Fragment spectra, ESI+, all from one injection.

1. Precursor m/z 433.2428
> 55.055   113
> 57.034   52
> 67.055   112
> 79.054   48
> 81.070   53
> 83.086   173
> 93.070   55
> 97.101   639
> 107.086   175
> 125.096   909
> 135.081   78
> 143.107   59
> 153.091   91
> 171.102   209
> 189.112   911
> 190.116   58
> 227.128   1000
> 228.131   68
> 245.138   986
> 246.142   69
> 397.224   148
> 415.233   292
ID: Tentative composition C21H37O9+. RT 4.5 min.
Peak assignments: 55.055 C4H7+ | 57.034 C3H5O+ | 67.055 C5H7+ | 79.054 C6H7+ | 81.070 C6H9+ | 83.086 C6H11+ | 93.070 C7H9+ | 97.101 C7H13+ | 107.086 C8H11+ | 125.096 C8H13O+ | 135.081 C9H11O+ | 143.107 C8H15O2+ | 153.091 C9H13O2+ | 171.102 C9H15O3+ | 189.112 C9H17O4+ | 227.128 C12H19O4+ | 245.138 C12H21O5+ | 397.224 C21H33O7+ loss of 2 H2O | 415.233 C21H35O8+ loss of H2O

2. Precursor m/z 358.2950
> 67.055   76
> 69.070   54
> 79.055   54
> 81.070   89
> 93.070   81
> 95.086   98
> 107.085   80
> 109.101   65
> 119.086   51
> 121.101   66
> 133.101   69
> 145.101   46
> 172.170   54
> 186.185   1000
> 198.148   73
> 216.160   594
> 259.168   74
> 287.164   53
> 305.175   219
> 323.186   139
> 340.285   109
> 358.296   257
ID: Formula only (level 4): ion C20H40NO4+; adduct uncertain. RT 4.6 min.
Peak assignments: 67.055 C5H7+ | 69.070 C5H9+ | 79.055 C6H7+ | 81.070 C6H9+ | 93.070 C7H9+ | 95.086 C7H11+ | 107.085 C8H11+ | 109.101 C8H13+ | 119.086 C9H11+ | 121.101 C9H13+ | 133.101 C10H13+ | 145.101 C11H13+ | 172.170 C10H22NO+ | 186.185 C11H24NO+ | 216.160 C11H22NO3+ | 340.285 C20H38NO3+ loss of H2O | 358.296 C20H40NO4+ precursor

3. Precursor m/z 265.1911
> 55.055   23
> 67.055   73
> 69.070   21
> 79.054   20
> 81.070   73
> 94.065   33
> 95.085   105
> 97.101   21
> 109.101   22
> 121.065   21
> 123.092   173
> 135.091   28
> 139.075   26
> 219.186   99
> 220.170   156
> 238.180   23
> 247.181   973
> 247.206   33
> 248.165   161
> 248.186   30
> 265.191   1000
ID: Composition C15H25N2O2+; not identified further. RT 4.6 min.
Peak assignments: 67.055 C5H7+ | 81.070 C6H9+ | 95.085 C7H11+ | 123.092 C7H11N2+ | 219.186 C14H23N2+ loss of CH2O2 | 220.170 C14H22NO+ loss of CH3NO | 247.181 C15H23N2O+ loss of H2O | 248.165 C15H22NO2+ loss of NH3 | 265.191 C15H25N2O2+ precursor

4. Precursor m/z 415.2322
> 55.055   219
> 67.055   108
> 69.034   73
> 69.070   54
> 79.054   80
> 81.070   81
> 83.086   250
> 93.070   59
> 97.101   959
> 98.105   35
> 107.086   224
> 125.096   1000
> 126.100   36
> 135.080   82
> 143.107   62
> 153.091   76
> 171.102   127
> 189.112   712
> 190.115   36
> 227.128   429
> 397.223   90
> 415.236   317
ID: Composition C21H35O8+; not identified further. RT 4.5 min.
Peak assignments: 55.055 C4H7+ | 67.055 C5H7+ | 69.034 C4H5O+ | 69.070 C5H9+ | 79.054 C6H7+ | 81.070 C6H9+ | 83.086 C6H11+ | 93.070 C7H9+ | 97.101 C7H13+ | 107.086 C8H11+ | 125.096 C8H13O+ | 135.080 C9H11O+ | 143.107 C8H15O2+ | 153.091 C9H13O2+ | 171.102 C9H15O3+ | 189.112 C9H17O4+ | 227.128 C12H19O4+ | 397.223 C21H33O7+ loss of H2O | 415.236 C21H35O8+ precursor

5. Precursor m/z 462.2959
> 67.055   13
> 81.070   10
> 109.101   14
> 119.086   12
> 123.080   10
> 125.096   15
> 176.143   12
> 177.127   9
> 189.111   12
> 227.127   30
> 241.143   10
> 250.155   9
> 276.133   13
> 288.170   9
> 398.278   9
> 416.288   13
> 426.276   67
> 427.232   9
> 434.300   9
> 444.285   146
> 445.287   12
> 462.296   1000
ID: Tentative composition C25H40N3O5+. RT 4.6 min.
Peak assignments: 67.055 C5H7+ | 81.070 C6H9+ | 109.101 C8H13+ | 119.086 C9H11+ | 123.080 C8H11O+ | 125.096 C8H13O+ | 176.143 C12H18N+ | 177.127 C12H17O+ | 189.111 C9H17O4+ | 227.127 C12H19O4+ | 241.143 C13H21O4+ | 250.155 C13H20N3O2+ | 276.133 C14H18N3O3+ | 288.170 C16H22N3O2+ | 426.276 C25H36N3O3+ loss of 2 H2O | 434.300 C24H40N3O4+ loss of CO | 444.285 C25H38N3O4+ loss of H2O | 462.296 C25H40N3O5+ precursor
